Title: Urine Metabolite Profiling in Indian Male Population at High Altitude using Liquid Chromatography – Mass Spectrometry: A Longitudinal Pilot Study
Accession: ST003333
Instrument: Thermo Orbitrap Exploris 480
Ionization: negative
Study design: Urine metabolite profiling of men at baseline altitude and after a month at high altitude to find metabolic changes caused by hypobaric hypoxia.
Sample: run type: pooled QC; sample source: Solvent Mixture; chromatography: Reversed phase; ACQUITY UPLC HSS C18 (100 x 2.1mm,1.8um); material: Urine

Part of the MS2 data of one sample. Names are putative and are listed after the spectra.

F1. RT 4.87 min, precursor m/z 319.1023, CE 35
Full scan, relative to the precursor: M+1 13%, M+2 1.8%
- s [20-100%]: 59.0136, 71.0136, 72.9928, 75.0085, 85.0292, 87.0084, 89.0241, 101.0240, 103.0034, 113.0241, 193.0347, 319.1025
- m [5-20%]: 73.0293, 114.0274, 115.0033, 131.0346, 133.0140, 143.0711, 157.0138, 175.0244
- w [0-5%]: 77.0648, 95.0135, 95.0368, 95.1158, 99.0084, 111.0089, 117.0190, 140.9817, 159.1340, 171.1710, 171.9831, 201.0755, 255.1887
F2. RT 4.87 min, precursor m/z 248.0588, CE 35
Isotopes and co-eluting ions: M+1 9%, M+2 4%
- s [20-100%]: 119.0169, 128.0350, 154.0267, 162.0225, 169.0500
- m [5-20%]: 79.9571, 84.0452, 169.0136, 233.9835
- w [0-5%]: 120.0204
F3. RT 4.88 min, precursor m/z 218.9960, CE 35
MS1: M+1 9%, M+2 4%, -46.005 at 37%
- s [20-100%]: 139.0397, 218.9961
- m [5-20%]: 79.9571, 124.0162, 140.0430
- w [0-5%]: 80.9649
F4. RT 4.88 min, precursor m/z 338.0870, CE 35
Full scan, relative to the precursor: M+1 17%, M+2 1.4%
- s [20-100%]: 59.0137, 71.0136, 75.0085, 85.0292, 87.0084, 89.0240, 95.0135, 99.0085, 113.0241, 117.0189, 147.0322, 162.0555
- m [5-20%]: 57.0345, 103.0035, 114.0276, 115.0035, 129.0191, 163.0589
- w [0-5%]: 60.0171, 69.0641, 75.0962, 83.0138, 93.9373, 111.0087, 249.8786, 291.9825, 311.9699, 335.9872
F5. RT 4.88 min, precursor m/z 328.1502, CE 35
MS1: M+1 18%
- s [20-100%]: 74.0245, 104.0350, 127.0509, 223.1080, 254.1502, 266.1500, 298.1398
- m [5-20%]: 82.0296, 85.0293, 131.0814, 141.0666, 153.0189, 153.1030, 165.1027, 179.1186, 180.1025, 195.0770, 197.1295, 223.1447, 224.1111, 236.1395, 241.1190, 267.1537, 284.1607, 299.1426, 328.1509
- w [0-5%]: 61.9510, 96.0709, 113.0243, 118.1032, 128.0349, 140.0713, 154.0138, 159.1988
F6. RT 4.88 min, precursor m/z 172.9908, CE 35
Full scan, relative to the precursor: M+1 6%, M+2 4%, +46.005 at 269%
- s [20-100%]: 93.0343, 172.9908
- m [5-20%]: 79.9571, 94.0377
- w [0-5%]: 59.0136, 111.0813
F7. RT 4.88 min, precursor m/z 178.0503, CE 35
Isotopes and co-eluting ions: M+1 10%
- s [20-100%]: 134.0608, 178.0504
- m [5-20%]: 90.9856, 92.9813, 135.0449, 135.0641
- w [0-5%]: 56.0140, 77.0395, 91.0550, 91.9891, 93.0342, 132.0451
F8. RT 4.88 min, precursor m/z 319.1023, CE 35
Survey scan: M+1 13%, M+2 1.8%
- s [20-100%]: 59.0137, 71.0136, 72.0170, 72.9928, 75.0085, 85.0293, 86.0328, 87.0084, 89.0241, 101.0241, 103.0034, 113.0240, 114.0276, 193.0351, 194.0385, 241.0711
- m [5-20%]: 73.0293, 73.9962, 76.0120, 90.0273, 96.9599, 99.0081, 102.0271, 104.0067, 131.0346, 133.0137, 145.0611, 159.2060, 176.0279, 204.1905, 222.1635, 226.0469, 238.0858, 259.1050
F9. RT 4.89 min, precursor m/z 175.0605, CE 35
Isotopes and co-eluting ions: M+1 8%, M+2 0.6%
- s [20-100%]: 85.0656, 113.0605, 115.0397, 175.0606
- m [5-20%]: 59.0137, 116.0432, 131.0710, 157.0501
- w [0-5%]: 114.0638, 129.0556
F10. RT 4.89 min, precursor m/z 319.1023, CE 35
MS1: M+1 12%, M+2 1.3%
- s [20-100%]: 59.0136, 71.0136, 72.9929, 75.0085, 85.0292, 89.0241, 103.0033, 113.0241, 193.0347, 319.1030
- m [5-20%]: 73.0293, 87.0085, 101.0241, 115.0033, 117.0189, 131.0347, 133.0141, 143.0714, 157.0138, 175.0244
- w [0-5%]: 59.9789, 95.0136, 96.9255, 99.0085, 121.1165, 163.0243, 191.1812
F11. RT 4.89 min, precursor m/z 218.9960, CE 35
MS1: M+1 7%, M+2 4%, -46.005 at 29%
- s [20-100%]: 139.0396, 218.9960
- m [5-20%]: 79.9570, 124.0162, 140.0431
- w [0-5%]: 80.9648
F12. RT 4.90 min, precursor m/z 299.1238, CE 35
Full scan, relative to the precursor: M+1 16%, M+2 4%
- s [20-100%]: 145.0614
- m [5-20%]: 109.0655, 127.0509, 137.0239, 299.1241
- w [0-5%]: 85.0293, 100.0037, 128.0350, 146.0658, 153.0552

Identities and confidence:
F1 (319.1023): Peaks explained: 113.0241 C5H5O3-, 72.9928 C2HO3-. C13H19O9-; most likely C13H20O9 as [M-H]-. No structure assigned. (p = 0.99)
F2 (248.0588): C9H14NO5S-; most likely C9H15NO5S as [M-H]-. No structure assigned. Class: Carboxylic acids and derivatives.
Candidates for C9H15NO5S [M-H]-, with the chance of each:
CC(=O)NC(CSCC(C)C(=O)O)C(=O)O, p=23%
3-[(2R)-2-acetamido-2-carboxyethyl]sulfanylbutanoic acid, CC(=O)NC(CSC(C)CC(=O)O)C(=O)O, p=7%
CC(=O)NC(CSCCCC(=O)O)C(=O)O (in silico), p=6%
none of these, p=64%
F3 (218.9960): Ion formula C7H7O6S-; adduct and structure open.
F4 (338.0870): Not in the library, but it fragments like Acetaminophen glucuronide (CC(=O)Nc1ccc(OC2OC(C(=O)O)C(O)C(O)C2O)cc1) offset by +12.0000 = +C. That gives C15H17NO8 ([M-H]-). Treat the relationship as a lead only.
F5 (328.1502): C14H22N3O6-; most likely C14H23N3O6 as [M-H]-. No structure assigned. (p = 0.99)
F6 (172.9908): C6H6O4S, seen as [M-H]-; assigned to Phenylsulfate, O=S(=O)(O)Oc1ccccc1. Class: Organic sulfuric acids and derivatives. (p = 0.94).
Candidates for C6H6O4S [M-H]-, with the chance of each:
Phenylsulfate, O=S(=O)(O)Oc1ccccc1, p=94%
none of these, p=6%
F7 (178.0503): Ion formula C9H8NO3-; adduct and structure open.
F8 (319.1023): C13H19O9-; most likely C13H20O9 as [M-H]-. No structure assigned. (p = 0.98)
F9 (175.0605): 2-Isopropylmalic acid, C7H12O5, [M-H]-, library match (level 2). SMILES CC(C)C(O)(CC(=O)O)C(=O)O. Class: Lipids and lipid-like molecules / Fatty Acyls.
F10 (319.1023): C13H19O9-; most likely C13H20O9 as [M-H]-. No structure assigned.
F11 (218.9960): Ion formula C7H7O6S-; adduct and structure open. Class: Organic sulfuric acids and derivatives.
F12 (299.1238): C13H19N2O6-; most likely C13H20N2O6 as [M-H]-. No structure assigned. Class: Carboxylic acids and derivatives.
